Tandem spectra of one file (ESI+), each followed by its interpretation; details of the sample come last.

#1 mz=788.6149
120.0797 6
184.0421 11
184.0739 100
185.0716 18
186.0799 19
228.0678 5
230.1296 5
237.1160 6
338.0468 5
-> phosphatidylcholine; PC 36:1; C44H86NO8P; [M+H]+. Observed at 7.0 min.
Annotated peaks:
  120.0797 C8H10N+

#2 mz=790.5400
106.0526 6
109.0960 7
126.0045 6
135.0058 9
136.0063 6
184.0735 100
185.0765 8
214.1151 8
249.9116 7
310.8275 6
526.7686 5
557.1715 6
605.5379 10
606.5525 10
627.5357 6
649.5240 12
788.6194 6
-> Composition C45H77NO8P+; not identified further. Likely class: Glycerophospholipids. (p = 0.93). Observed at 13.2 min.
Annotated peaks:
  184.0735 C5H15NO4P+
  627.5357 C41H71O4+

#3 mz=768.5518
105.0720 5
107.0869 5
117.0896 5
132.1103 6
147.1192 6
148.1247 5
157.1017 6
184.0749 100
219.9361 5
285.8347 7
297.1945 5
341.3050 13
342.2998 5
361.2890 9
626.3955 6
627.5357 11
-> Composition C43H79NO8P+; not identified further. Likely class: Glycerophospholipids. (p = 0.98). Observed at 9.9 min.
Annotated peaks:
  117.0896 C6H13O2+
  157.1017 C12H13+
  184.0749 C12H10NO+
  341.3050 C21H41O3+
  342.2998 C20H40NO3+
  361.2890 C27H37+
  627.5357 C41H71O4+

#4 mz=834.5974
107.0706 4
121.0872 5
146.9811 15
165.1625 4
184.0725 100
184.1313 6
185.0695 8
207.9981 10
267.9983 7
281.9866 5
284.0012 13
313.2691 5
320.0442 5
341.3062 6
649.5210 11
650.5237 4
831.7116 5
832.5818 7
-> Ion C48H85NO8P+, likely [M+H]+ of C48H84NO8P; structure open. Likely class: Glycerophospholipids. (p = 0.99). Observed at 9.7 min.
Annotated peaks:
  107.0706 C4H11O3+
  165.1625 C12H21+
  184.0725 C5H15NO4P+
  267.9983 C10H7NO6P+
  341.3062 C21H41O3+

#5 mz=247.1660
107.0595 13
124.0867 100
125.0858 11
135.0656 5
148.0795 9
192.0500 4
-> Composition C12H19N6+; not identified further. (p = 0.92). Observed at 13.4 min.
Annotated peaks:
  107.0595 C6H7N2+
  124.0867 C6H10N3+
  135.0656 C6H7N4+

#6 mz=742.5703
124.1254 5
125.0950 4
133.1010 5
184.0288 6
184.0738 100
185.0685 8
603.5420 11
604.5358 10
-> Lipid: PC O-34:3 (C42H80NO7P, [M+H]+). Sum composition; the individual chains are not resolved. Observed at 8.8 min.
Annotated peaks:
  125.0950 C8H13O+
  133.1010 C10H13+
  184.0738 C5H15NO4P+

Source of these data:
Instrument: maXis
Run type: blank
Method: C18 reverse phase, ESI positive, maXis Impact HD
Dataset: Antibiotic Mice All Tissue
